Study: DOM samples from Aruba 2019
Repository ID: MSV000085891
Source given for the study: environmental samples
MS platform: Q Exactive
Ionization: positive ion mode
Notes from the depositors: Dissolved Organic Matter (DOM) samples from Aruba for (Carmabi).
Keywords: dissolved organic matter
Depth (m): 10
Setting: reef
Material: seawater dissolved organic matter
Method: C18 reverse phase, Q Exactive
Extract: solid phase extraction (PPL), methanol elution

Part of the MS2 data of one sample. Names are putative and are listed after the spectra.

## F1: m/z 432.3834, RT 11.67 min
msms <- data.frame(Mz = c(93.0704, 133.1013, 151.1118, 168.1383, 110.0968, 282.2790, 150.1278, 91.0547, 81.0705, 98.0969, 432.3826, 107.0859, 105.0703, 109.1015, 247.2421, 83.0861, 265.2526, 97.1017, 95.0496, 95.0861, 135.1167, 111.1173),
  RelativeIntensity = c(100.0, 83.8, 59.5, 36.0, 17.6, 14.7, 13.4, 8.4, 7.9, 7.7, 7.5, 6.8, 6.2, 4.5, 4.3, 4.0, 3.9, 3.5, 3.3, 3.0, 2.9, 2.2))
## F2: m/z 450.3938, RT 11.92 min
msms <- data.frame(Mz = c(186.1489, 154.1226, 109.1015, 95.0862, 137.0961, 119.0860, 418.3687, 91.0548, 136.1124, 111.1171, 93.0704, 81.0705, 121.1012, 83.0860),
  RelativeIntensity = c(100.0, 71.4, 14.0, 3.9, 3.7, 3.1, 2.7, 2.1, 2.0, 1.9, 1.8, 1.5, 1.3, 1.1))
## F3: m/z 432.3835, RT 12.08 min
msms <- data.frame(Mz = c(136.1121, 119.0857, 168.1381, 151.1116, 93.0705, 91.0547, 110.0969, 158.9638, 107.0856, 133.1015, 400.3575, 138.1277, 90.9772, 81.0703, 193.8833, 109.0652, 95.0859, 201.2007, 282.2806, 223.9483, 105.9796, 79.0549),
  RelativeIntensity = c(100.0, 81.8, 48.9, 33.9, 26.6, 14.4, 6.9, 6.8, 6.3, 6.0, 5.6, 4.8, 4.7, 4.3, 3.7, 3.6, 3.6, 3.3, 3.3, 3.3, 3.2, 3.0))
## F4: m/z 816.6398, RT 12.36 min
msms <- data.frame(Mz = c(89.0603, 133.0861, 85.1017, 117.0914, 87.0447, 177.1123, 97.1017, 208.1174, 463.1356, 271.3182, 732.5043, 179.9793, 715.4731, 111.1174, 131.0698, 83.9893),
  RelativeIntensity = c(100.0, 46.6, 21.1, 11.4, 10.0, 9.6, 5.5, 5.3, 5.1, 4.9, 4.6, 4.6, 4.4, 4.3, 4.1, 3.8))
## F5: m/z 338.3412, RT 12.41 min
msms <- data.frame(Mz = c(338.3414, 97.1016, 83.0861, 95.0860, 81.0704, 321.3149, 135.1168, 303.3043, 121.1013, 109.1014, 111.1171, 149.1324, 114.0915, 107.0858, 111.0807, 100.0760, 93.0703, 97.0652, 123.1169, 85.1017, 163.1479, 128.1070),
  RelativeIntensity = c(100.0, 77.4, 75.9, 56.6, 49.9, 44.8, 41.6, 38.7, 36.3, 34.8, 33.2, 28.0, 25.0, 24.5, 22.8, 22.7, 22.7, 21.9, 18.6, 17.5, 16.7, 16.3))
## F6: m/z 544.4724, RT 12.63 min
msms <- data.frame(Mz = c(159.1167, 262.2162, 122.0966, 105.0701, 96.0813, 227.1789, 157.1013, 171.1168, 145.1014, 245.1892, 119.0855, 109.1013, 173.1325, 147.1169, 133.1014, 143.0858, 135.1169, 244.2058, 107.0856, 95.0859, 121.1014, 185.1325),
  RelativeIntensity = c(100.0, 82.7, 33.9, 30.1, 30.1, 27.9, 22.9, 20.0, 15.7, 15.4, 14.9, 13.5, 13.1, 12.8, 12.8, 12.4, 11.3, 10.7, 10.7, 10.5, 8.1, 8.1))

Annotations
F1 (432.3834): C28H50NO2+; most likely C28H49NO2 as [M+H]+. No structure assigned. Estimated probability 0.77.
F2 (450.3938): Composition C28H52NO3+; not identified further. Likely class: Fatty Acyls.
F3 (432.3835): C28H50NO2+; most likely C28H49NO2 as [M+H]+. No structure assigned.
F4 (816.6398): C42H90NO13+; most likely C42H86O13 as [M+NH4]+. No structure assigned. Estimated probability 0.94.
Ranked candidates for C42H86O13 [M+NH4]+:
  CCCCCCCCCCCCCCCCCCOCCOCCOCCOCCOCCOCCOCCOCCOCCOCCOCCOCCO 0.30
  none of these 0.70
F5 (338.3412): Composition C22H44NO+; not identified further.
F6 (544.4724): Tentative composition C35H62NO3+. Estimated probability 0.60.
